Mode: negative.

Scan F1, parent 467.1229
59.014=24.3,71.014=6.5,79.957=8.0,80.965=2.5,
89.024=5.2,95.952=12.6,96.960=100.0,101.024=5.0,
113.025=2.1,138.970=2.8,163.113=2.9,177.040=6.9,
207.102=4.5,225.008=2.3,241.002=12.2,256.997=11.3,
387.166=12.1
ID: Ion C18H27O12S-, likely [M-H]- of C18H28O12S; structure open. Class: Fatty Acyls. Estimated probability 0.99. Collision energy 27.5.
Peak assignments: 59.014 C2H3O2- | 71.014 C3H3O2- | 89.024 C3H5O3- | 96.960 HO4S- | 101.024 C4H5O3- | 177.040 C6H9O6- | 207.102 C12H15O3- | 241.002 C6H9O8S- | 387.166 C18H27O9-

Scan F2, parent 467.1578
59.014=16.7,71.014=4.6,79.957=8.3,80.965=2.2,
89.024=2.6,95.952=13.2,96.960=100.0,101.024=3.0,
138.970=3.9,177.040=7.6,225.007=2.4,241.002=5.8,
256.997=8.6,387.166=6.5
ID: Not annotated. Collision energy 27.5.

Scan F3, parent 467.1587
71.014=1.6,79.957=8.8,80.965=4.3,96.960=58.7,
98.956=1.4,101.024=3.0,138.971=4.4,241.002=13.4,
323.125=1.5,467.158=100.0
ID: Ion C19H31O11S-, likely [M-H]- of C19H32O11S; structure open. Estimated probability 0.96. Collision energy 27.5.
Peak assignments: 80.965 HO3S- | 96.960 HO4S- | 101.024 C4H5O3- | 138.971 C2H3O5S- | 241.002 C6H9O8S- | 467.158 C19H31O11S- (precursor)

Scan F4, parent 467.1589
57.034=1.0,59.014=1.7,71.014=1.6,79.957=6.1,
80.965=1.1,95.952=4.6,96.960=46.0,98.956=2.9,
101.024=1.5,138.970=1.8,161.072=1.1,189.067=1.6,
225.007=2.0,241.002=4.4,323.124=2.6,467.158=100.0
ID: Ion C19H31O11S-, likely [M-H]- of C19H32O11S; structure open. Estimated probability 0.96. Collision energy 27.5.
Peak assignments: 96.960 HO4S- | 225.007 C6H9O7S- | 467.158 C19H31O11S- (precursor)

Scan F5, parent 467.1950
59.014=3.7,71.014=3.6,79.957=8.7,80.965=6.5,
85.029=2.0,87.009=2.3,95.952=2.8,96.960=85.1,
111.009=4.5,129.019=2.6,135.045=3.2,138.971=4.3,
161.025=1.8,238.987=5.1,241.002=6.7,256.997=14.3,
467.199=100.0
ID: Unassigned. Collision energy 27.5.

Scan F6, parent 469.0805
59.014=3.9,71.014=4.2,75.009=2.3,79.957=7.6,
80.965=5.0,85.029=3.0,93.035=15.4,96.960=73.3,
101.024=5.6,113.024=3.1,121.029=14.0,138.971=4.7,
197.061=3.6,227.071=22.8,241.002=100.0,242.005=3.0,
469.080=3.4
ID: Ion formula C20H21O11S-; adduct and structure open. Estimated probability 0.97. Collision energy 27.5.
Peak assignments: 71.014 C3H3O2- | 80.965 HO3S- | 93.035 C6H5O- | 96.960 HO4S- | 101.024 C4H5O3- | 121.029 C7H5O2- | 138.971 C2H3O5S- | 227.071 C14H11O3- | 241.002 C6H9O8S- | 469.080 C20H21O11S- (precursor)

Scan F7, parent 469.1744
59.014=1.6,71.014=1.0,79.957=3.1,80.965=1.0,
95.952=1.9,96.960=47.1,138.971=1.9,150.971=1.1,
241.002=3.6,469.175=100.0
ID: Ion C19H33O11S-, likely [M-H]- of C19H34O11S; structure open. Estimated probability 0.93. Collision energy 27.5.
Candidates for C19H34O11S [M-H]-, with the chance of each: CC(C=CC1C(C)C(O)C(O)CC1(C)C)OC1OC(CO)C(OS(=O)(=O)O)C(O)C1O: 0.10 | other: 0.90
Peak assignments: 96.960 HO4S- | 138.971 C2H3O5S- | 241.002 C6H9O8S- | 469.175 C19H33O11S- (precursor)

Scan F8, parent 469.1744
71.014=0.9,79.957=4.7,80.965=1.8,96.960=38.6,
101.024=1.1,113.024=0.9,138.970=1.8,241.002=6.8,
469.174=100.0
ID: Ion C19H33O11S-, likely [M-H]- of C19H34O11S; structure open. Estimated probability 0.92. Collision energy 27.5.
Candidates for C19H34O11S [M-H]-, with the chance of each: CC(C=CC1C(C)C(O)C(O)CC1(C)C)OC1OC(CO)C(OS(=O)(=O)O)C(O)C1O: 0.10 | other: 0.90
Peak assignments: 80.965 HO3S- | 96.960 HO4S- | 138.970 C2H3O5S- | 241.002 C6H9O8S- | 469.174 C19H33O11S- (precursor)

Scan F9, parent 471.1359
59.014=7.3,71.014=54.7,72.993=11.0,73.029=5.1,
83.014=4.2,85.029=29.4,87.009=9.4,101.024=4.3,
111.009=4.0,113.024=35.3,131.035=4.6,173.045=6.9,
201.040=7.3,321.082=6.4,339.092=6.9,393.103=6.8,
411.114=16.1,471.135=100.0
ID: Ion formula C17H27O15-; adduct and structure open. Class: Organooxygen compounds. Estimated probability 1.00. Collision energy 27.5.
Peak assignments: 59.014 C2H3O2- | 71.014 C3H3O2- | 72.993 C2HO3- | 73.029 C3H5O2- | 83.014 C4H3O2- | 85.029 C4H5O2- | 87.009 C3H3O3- | 101.024 C4H5O3- | 111.009 C5H3O3- | 113.024 C5H5O3- | 131.035 C5H7O4- | 173.045 C7H9O5- | 201.040 C8H9O6- | 411.114 C15H23O13- | 471.135 C17H27O15- (precursor)

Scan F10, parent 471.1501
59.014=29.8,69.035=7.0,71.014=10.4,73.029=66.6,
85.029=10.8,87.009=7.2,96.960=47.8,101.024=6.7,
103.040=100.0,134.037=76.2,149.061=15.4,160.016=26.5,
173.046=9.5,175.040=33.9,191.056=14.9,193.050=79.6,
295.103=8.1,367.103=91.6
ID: Ion C21H27O12-, likely [M-H]- of C21H28O12; structure open. Estimated probability 1.00. Collision energy 27.5.
Peak assignments: 59.014 C2H3O2- | 69.035 C4H5O- | 71.014 C3H3O2- | 73.029 C3H5O2- | 85.029 C4H5O2- | 87.009 C3H3O3- | 101.024 C4H5O3- | 103.040 C4H7O3- | 134.037 C8H6O2-• | 149.061 C9H9O2- | 173.046 C7H9O5- | 175.040 C10H7O3- | 191.056 C7H11O6- | 193.050 C10H9O4-

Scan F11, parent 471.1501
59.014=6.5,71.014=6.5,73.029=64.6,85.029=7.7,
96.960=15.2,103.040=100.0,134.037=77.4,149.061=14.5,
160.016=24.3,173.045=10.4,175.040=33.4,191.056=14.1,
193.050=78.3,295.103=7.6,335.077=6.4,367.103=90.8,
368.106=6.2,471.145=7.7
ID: Ion C21H27O12-, likely [M-H]- of C21H28O12; structure open. Estimated probability 1.00. Collision energy 27.5.
Peak assignments: 59.014 C2H3O2- | 71.014 C3H3O2- | 73.029 C3H5O2- | 85.029 C4H5O2- | 103.040 C4H7O3- | 134.037 C8H6O2-• | 149.061 C9H9O2- | 173.045 C7H9O5- | 175.040 C10H7O3- | 191.056 C7H11O6- | 193.050 C10H9O4- | 335.077 C16H15O8-

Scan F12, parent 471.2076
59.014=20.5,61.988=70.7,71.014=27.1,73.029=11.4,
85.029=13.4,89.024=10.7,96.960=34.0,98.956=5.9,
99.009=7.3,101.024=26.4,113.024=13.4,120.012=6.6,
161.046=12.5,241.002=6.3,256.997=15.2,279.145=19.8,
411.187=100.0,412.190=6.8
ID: Ion formula C19H35O13-; adduct and structure open. Estimated probability 0.97. Collision energy 27.5.
Peak assignments: 59.014 C2H3O2- | 71.014 C3H3O2- | 73.029 C3H5O2- | 85.029 C4H5O2- | 89.024 C3H5O3- | 99.009 C4H3O3- | 101.024 C4H5O3- | 113.024 C5H5O3- | 161.046 C6H9O5- | 279.145 C12H23O7- | 411.187 C17H31O11-

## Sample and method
Study organism: Bassia scoparia
Acquired on: Q Exactive
Project: Reference metabolome of Bassia scoparia, several tissues, redundant spectra removed
